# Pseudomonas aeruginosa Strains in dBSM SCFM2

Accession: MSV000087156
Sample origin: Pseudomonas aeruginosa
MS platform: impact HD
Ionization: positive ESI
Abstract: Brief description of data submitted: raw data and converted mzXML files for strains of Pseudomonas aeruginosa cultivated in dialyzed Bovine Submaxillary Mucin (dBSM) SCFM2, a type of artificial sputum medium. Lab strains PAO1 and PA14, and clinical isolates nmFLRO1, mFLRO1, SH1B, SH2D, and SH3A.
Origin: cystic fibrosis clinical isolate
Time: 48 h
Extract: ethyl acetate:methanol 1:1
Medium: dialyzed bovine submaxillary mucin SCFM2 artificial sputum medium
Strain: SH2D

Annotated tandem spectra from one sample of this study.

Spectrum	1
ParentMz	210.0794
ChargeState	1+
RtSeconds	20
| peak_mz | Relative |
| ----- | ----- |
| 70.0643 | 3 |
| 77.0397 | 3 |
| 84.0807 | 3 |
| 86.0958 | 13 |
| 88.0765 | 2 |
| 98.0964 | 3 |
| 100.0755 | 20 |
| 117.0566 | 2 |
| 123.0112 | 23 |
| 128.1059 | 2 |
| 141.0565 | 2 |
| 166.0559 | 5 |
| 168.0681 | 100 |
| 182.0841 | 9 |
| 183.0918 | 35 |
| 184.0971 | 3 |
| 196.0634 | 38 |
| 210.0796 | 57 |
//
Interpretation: 3[N-Morpholino]propane sulfonic acid, O=S(=O)(O)CCCN1CCOCC1; C7H15NO4S, [M+H]+. No standard was run. Confidence 0.97.
Ranked candidates for C7H15NO4S [M+H]+: 3[N-Morpholino]propane sulfonic acid, O=S(=O)(O)CCCN1CCOCC1 0.97; not listed 0.03
Peak formulas, by exact mass: m/z 86.0958 C5H12N+; m/z 100.0755 C5H10NO+ methylene-morpholinium; m/z 123.0112 C3H7O3S+ loss of C4H9NO; m/z 168.0681 C5H14NO3S+ loss of C2H2O; m/z 182.0841 C6H16NO3S+ loss of CO; m/z 196.0634 C6H14NO4S+ loss of CH2; m/z 210.0796 C7H16NO4S+ precursor

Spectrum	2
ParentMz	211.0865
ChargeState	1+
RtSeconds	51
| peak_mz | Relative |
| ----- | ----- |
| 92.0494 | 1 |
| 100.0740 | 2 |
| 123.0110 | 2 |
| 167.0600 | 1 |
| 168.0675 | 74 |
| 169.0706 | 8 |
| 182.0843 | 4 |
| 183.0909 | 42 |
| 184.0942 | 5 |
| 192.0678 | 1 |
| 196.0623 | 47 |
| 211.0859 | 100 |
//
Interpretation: Neutral formula C13H10N2O ([M+H]+); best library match Pyocyanin, SMILES Cn1c2cccc(=O)c-2nc2ccccc21.
Peak formulas, by exact mass: m/z 167.0600 C11H7N2+ loss of C2H4O; m/z 168.0675 C11H8N2+•; m/z 183.0909 C12H11N2+ loss of CO; m/z 196.0623 C12H8N2O+•; m/z 211.0859 C13H11N2O+ precursor

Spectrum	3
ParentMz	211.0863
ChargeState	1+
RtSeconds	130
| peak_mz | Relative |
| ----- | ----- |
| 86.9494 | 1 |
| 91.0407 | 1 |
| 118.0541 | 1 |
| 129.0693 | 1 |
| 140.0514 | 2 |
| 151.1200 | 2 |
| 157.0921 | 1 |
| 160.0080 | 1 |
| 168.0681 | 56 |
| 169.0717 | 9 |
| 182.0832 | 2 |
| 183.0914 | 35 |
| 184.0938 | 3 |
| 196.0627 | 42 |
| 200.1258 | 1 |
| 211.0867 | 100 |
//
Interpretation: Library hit: Pyocyanin; C13H10N2O; [M+H]+; Cn1c2cccc(=O)c-2nc2ccccc21.
Peak formulas, by exact mass: m/z 168.0681 C11H8N2+•; m/z 183.0914 C12H11N2+ loss of CO; m/z 196.0627 C12H8N2O+•; m/z 211.0867 C13H11N2O+ precursor

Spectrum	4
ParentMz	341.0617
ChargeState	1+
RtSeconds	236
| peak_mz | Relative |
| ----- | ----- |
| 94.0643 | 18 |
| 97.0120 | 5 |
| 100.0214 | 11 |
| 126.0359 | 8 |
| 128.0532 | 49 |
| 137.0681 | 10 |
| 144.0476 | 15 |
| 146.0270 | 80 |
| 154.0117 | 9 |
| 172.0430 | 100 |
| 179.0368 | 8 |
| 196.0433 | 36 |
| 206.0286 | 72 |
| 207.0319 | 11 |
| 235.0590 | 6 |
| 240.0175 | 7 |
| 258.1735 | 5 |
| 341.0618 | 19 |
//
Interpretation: C14H17N2O4S2+; most likely C14H16N2O4S2 as [M+H]+. No structure assigned. Confidence 0.97.
Peak formulas, by exact mass: m/z 94.0643 C6H8N+; m/z 100.0214 C4H6NS+; m/z 128.0532 C6H10NS+; m/z 144.0476 C6H10NOS+; m/z 146.0270 C5H8NO2S+; m/z 172.0430 C7H10NO2S+; m/z 179.0368 C6H11O4S+; m/z 196.0433 C9H10NO2S+; m/z 341.0618 C14H17N2O4S2+ precursor

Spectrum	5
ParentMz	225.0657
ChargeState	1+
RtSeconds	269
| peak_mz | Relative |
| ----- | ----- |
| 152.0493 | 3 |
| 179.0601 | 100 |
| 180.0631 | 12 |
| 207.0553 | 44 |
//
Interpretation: phenazine-1-carboxylic acid, O=C(O)c1cccc2nc3ccccc3nc12; C13H8N2O2, [M+H]+. No standard was run. Likely class: Diazanaphthalenes. Confidence 0.96.
Ranked candidates for C13H8N2O2 [M+H]+: phenazine-1-carboxylic acid, O=C(O)c1cccc2nc3ccccc3nc12 0.96; not listed 0.04
Peak formulas, by exact mass: m/z 179.0601 C12H7N2+ loss of CH2O2; m/z 207.0553 C13H7N2O+ loss of H2O

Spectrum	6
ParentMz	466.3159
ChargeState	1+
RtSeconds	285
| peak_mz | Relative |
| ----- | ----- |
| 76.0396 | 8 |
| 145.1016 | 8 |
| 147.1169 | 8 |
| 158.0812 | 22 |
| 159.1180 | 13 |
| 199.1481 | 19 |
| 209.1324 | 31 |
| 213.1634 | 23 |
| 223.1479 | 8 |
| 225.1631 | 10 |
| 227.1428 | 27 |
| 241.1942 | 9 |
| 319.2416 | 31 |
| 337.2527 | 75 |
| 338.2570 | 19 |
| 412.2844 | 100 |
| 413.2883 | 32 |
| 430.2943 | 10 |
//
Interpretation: [M+H]+ of glycocholic acid (C26H43NO6); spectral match. CC(CCC(=O)NCC(=O)O)C1CCC2C3C(O)CC4CC(O)CCC4(C)C3CC(O)C12C.
Peak formulas, by exact mass: m/z 76.0396 C2H6NO2+; m/z 145.1016 C11H13+; m/z 147.1169 C11H15+; m/z 158.0812 C7H12NO3+; m/z 199.1481 C15H19+; m/z 209.1324 C16H17+; m/z 213.1634 C16H21+; m/z 223.1479 C17H19+; m/z 225.1631 C17H21+; m/z 227.1428 C16H19O+; m/z 241.1942 C18H25+; m/z 319.2416 C24H31+; m/z 337.2527 C24H33O+; m/z 412.2844 C26H38NO3+ loss of 3 H2O; m/z 430.2943 C26H40NO4+ loss of 2 H2O

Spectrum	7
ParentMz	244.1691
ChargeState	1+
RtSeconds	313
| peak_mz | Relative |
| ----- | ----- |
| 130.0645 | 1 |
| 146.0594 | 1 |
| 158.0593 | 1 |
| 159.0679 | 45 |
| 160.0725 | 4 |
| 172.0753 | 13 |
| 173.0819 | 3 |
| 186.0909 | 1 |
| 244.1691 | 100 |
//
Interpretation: HHQ, CCCCCCCc1cc(=O)c2ccccc2[nH]1; C16H21NO, [M+H]+. No standard was run. Confidence 1.00.
Ranked candidates for C16H21NO [M+H]+: HHQ, CCCCCCCc1cc(=O)c2ccccc2[nH]1 1.00; not listed 0.00
Peak formulas, by exact mass: m/z 159.0679 C10H9NO+•; m/z 172.0753 C11H10NO+ loss of C5H12; m/z 244.1691 C16H22NO+ precursor

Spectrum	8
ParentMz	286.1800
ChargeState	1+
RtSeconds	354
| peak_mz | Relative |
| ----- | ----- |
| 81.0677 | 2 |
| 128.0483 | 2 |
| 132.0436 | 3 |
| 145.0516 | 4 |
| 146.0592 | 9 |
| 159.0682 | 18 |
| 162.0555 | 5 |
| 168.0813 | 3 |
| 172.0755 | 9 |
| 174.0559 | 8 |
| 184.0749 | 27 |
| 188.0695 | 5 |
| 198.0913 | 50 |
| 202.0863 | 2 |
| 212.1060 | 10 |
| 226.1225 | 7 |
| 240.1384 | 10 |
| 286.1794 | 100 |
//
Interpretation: C18H24NO2+ fits the precursor and fragments; [M+H]+ of C18H23NO2. Structure not assigned.
Peak formulas, by exact mass: m/z 128.0483 C9H6N+; m/z 132.0436 C8H6NO+; m/z 146.0592 C9H8NO+; m/z 159.0682 C10H9NO+•; m/z 162.0555 C9H8NO2+; m/z 168.0813 C12H10N+; m/z 172.0755 C11H10NO+; m/z 184.0749 C12H10NO+; m/z 188.0695 C11H10NO2+ loss of C7H14; m/z 198.0913 C13H12NO+ loss of C5H12O; m/z 202.0863 C12H12NO2+ loss of C6H12; m/z 212.1060 C14H14NO+ loss of C4H10O; m/z 226.1225 C15H16NO+ loss of C3H8O; m/z 240.1384 C16H18NO+ loss of C2H6O; m/z 286.1794 C18H24NO2+ precursor

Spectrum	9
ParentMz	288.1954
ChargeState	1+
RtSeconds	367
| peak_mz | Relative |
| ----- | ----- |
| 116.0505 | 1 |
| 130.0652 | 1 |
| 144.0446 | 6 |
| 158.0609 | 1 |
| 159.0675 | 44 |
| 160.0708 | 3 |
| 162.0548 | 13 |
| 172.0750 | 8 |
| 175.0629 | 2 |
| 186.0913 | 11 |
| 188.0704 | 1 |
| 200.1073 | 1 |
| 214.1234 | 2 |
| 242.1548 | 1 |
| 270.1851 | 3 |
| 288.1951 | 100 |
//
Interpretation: Composition C18H26NO2+; not identified further. Confidence 1.00.
Peak formulas, by exact mass: m/z 144.0446 C9H6NO+; m/z 159.0675 C10H9NO+•; m/z 162.0548 C9H8NO2+; m/z 172.0750 C11H10NO+; m/z 186.0913 C12H12NO+; m/z 270.1851 C18H24NO+ loss of H2O; m/z 288.1951 C18H26NO2+ precursor

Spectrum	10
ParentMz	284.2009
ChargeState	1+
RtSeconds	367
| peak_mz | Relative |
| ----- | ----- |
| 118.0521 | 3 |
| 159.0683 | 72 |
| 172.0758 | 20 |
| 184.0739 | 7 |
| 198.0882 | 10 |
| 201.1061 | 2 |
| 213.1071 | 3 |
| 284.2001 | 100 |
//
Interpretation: C19H26NO+; most likely C19H25NO as [M+H]+. No structure assigned. Confidence 0.95.
Ranked candidates for C19H25NO [M+H]+: CCCCCCCCC=Cc1cc(=O)c2ccccc2[nH]1 (in silico) 0.10; not listed 0.90
Peak formulas, by exact mass: m/z 159.0683 C10H9NO+•; m/z 172.0758 C11H10NO+; m/z 284.2001 C19H26NO+ precursor

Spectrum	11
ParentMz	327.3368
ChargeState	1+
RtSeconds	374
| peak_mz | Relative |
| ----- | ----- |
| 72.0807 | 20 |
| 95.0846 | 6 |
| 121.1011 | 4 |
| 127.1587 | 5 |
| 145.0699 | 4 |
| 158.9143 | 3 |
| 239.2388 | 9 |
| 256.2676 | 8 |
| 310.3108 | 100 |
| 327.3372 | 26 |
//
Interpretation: palmitoylputrescine, C20H42N2O, [M+H]+, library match (level 2). SMILES C(CCN)CNC(=O)CCCCCCCCCCCCCCC Branching and double-bond position are not determined by this spectrum.
Peak formulas, by exact mass: m/z 72.0807 C4H10N+; m/z 95.0846 C7H11+; m/z 310.3108 C20H40NO+ loss of NH3; m/z 327.3372 C20H43N2O+ precursor

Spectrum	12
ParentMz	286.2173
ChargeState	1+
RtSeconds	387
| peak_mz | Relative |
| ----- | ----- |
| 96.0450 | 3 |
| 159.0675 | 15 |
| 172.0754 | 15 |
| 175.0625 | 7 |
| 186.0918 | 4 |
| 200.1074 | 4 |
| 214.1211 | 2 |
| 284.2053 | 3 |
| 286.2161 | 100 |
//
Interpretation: C19H28NO+; most likely C19H27NO as [M+H]+. No structure assigned. Likely class: Quinolines and derivatives. Confidence 0.95.
Ranked candidates for C19H27NO [M+H]+: 2-Decyl-1H-quinolin-4-one, CCCCCCCCCCc1cc(=O)c2ccccc2[nH]1 0.45; 2-(3,5,5-trimethylheptan-3-yl)-1H-quinolin-4-one, CCC(C)(C)CC(C)(CC)c1cc(=O)c2ccccc2[nH]1 0.06; not listed 0.49
Peak formulas, by exact mass: m/z 96.0450 C5H6NO+; m/z 159.0675 C10H9NO+•; m/z 172.0754 C11H10NO+; m/z 186.0918 C12H12NO+; m/z 200.1074 C13H14NO+ loss of C6H14; m/z 286.2161 C19H28NO+ precursor
